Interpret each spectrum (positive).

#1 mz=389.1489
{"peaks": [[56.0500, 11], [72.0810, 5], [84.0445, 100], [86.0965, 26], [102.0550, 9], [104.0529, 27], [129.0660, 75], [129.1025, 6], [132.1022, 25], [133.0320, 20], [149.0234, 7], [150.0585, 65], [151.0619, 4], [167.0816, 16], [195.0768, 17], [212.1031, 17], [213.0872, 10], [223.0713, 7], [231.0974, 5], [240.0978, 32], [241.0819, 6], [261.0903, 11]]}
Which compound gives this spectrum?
Ion C15H25N4O6S+, likely [M+H]+ of C15H24N4O6S; structure open. RT = 71 s.
Peaks:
56.0500: C3H6N+
72.0810: C4H10N+
84.0445: C4H6NO+
86.0965: C5H12N+
102.0550: C4H8NO2+
104.0529: C4H10NS+
129.0660: C5H9N2O2+
129.1025: C6H13N2O+
132.1022: C6H14NO2+
133.0320: C5H9O2S+
149.0234: C8H5O3+
150.0585: C5H12NO2S+
167.0816: C8H11N2O2+
195.0768: C9H11N2O3+
212.1031: C9H14N3O3+
213.0872: C9H13N2O4+
223.0713: C10H11N2O4+
231.0974: C9H15N2O5+
240.0978: C10H14N3O4+
241.0819: C10H13N2O5+
261.0903: C10H17N2O4S+
Ranked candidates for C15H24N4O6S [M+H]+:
CSCCC(NC(=O)C(CCC(N)=O)NC(=O)C1CCC(=O)N1)C(=O)O (in silico) 0.21
not listed 0.79

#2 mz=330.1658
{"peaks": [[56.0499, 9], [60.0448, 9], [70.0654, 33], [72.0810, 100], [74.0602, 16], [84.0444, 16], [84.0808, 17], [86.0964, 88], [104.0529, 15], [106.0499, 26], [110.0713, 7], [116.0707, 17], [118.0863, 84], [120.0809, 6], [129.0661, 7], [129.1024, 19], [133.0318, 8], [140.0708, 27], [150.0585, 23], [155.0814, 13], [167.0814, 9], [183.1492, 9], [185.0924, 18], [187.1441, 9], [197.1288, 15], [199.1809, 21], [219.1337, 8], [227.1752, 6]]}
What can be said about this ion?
Best ion formula, uncertain: C14H24N3O6+. RT = 77 s.
Peaks:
56.0499: C3H6N+
60.0448: C2H6NO+
70.0654: C4H8N+
72.0810: C4H10N+
74.0602: C3H8NO+
84.0444: C4H6NO+
84.0808: C5H10N+
86.0964: C5H12N+
106.0499: C3H8NO3+
110.0713: C5H8N3+
116.0707: C5H10NO2+
118.0863: C5H12NO2+
120.0809: C8H10N+
129.0661: C5H9N2O2+
129.1024: C6H13N2O+
140.0708: C7H10NO2+
155.0814: C7H11N2O2+
167.0814: C8H11N2O2+
183.1492: C10H19N2O+
185.0924: C8H13N2O3+
187.1441: C9H19N2O2+
197.1288: C10H17N2O2+
199.1809: C11H23N2O+
219.1337: C9H19N2O4+
227.1752: C12H23N2O2+

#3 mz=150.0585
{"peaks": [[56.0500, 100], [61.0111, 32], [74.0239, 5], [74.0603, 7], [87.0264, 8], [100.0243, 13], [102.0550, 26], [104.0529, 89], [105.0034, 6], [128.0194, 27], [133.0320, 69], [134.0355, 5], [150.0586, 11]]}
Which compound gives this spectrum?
Neutral formula C5H11NO2S ([M+H]+); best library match Methionine, SMILES C(=O)(O)C(N)CCSC. Stereochemistry is not determined. Belongs to Carboxylic acids and derivatives. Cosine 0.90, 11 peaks. RT = 66 s.
Peaks:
56.0500: C3H6N+ (C2H6O2S lost)
61.0111: C2H5S+ (C3H7NO2 lost)
74.0239: C2H4NO2+ (C3H8S lost)
74.0603: C3H8NO+ (C2H4OS lost)
87.0264: C4H7S+ (CH5NO2 lost)
102.0550: C4H8NO2+ (CH4S lost)
104.0529: C4H10NS+ (CH2O2 lost)
133.0320: C5H9O2S+ (NH3 lost)
150.0586: C5H12NO2S+ (precursor)

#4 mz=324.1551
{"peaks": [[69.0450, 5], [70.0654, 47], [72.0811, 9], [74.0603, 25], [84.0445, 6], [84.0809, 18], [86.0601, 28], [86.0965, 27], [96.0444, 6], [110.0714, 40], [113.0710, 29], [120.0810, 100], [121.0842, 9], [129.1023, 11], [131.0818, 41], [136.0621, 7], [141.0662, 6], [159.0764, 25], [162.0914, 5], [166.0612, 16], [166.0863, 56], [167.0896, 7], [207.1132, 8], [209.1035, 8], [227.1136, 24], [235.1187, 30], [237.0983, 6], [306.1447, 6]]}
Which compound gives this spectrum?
Ion C15H22N3O5+, likely [M+H]+ of C15H21N3O5; structure open. RT = 73 s.
Peaks:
69.0450: C3H5N2+
70.0654: C4H8N+
72.0811: C4H10N+
74.0603: C3H8NO+
84.0445: C4H6NO+
84.0809: C5H10N+
86.0601: C4H8NO+
86.0965: C5H12N+
96.0444: C5H6NO+
110.0714: C5H8N3+
113.0710: C5H9N2O+
120.0810: C8H10N+
129.1023: C6H13N2O+
131.0818: C5H11N2O2+
141.0662: C6H9N2O2+
159.0764: C6H11N2O3+
162.0914: C10H12NO+
166.0612: C7H8N3O2+
166.0863: C9H12NO2+
207.1132: C11H15N2O2+
306.1447: C15H20N3O4+ (H2O lost)
Ranked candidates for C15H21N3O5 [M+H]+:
Ala-Ser-Phe, CC(N)C(=O)NC(CO)C(=O)NC(Cc1ccccc1)C(=O)O 0.22
Gly-Thr-Phe, CC(O)C(NC(=O)CN)C(=O)NC(Cc1ccccc1)C(=O)O 0.03
not listed 0.75

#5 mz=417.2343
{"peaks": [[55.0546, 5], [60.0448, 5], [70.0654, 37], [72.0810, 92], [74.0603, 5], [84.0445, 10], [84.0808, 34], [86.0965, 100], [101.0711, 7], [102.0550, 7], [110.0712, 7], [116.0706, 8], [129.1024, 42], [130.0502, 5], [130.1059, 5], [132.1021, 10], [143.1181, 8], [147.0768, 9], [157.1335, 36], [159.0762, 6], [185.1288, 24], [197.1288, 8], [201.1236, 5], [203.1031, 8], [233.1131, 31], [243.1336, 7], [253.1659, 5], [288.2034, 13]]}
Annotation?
Ion C18H33N4O7+, likely [M+H]+ of C18H32N4O7; structure open. Class: Polypeptides. RT = 78 s.
Peaks:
55.0546: C4H7+
60.0448: C2H6NO+
70.0654: C4H8N+
72.0810: C4H10N+
74.0603: C3H8NO+
84.0445: C4H6NO+
84.0808: C5H10N+
86.0965: C5H12N+
101.0711: C4H9N2O+
102.0550: C4H8NO2+
110.0712: C5H8N3+
116.0706: C5H10NO2+
129.1024: C6H13N2O+
130.0502: C5H8NO3+
132.1021: C6H14NO2+
143.1181: C7H15N2O+
147.0768: C5H11N2O3+
157.1335: C8H17N2O+
159.0762: C6H11N2O3+
185.1288: C9H17N2O2+
197.1288: C10H17N2O2+
201.1236: C9H17N2O3+
203.1031: C8H15N2O4+
233.1131: C9H17N2O5+
243.1336: C11H19N2O4+

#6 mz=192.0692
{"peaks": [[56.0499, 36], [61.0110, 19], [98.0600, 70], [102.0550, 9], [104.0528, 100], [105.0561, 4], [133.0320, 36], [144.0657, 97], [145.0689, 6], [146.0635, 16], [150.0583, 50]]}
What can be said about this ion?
N-acetyl-dl-methionine, C7H13NO3S, [M+H]+, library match (level 2). SMILES CSCCC(NC(C)=O)C(=O)O Alternative with the same formula: CCCC(=O)NC(CS)C(=O)O. (Organic acids and derivatives / Carboxylic acids and derivatives). RT = 66 s.
Peaks:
56.0499: C3H6N+
61.0110: C2H5S+
98.0600: C5H8NO+ (C2H6O2S lost)
102.0550: C4H8NO2+ (C3H6OS lost)
104.0528: C4H10NS+ (C3H4O3 lost)
133.0320: C5H9O2S+ (C2H5NO lost)
144.0657: C6H10NO3+ (CH4S lost)
146.0635: C6H12NOS+ (CH2O2 lost)
150.0583: C5H12NO2S+ (C2H2O lost)

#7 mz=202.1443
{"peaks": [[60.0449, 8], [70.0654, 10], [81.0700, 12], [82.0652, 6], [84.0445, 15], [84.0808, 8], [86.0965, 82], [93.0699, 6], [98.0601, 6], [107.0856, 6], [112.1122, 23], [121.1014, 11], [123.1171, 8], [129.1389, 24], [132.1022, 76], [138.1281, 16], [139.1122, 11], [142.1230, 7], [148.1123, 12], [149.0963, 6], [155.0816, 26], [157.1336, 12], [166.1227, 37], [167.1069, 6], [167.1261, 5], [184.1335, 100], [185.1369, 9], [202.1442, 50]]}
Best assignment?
Ion C10H20NO3+, likely [M+H]+ of C10H19NO3; structure open. RT = 69 s.
Peaks:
60.0449: C2H6NO+
70.0654: C4H8N+
81.0700: C6H9+
82.0652: C5H8N+
84.0445: C4H6NO+
84.0808: C5H10N+
86.0965: C5H12N+
93.0699: C7H9+
98.0601: C5H8NO+
107.0856: C8H11+ (C2H9NO3 lost)
112.1122: C7H14N+ (C3H6O3 lost)
121.1014: C9H13+ (CH7NO3 lost)
123.1171: C9H15+ (CH5NO3 lost)
132.1022: C6H14NO2+ (C4H6O lost)
138.1281: C9H16N+ (CH2O2 + H2O lost)
139.1122: C9H15O+ (CH5NO2 lost)
142.1230: C8H16NO+ (C2H4O2 lost)
148.1123: C10H14N+ (3 H2O lost)
149.0963: C10H13O+ (2 H2O + NH3 lost)
166.1227: C10H16NO+ (2 H2O lost)
167.1069: C10H15O2+ (H2O + NH3 lost)
184.1335: C10H18NO2+ (H2O lost)
202.1442: C10H20NO3+ (precursor)

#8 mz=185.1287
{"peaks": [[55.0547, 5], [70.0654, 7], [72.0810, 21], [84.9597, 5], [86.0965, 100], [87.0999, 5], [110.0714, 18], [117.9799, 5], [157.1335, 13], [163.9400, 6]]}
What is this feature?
Ion formula C9H17N2O2+; adduct and structure open. Class: Carboxylic acids and derivatives. Possibly formed in the source. RT = 77 s.
Peaks:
55.0547: C4H7+
70.0654: C4H8N+
72.0810: C4H10N+
86.0965: C5H12N+ (C4H5NO2 lost)
157.1335: C8H17N2O+ (CO lost)

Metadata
Organism: Akkermansia muciniphila
MS platform: Q Exactive
Preparation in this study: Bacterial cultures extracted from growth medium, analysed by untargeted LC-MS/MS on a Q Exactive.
Material: bacterial culture
Time: 72 h
Strain: G000020225 | Akkermansia muciniphila ATCC BAA-835
Treatment: bile acids added
Study: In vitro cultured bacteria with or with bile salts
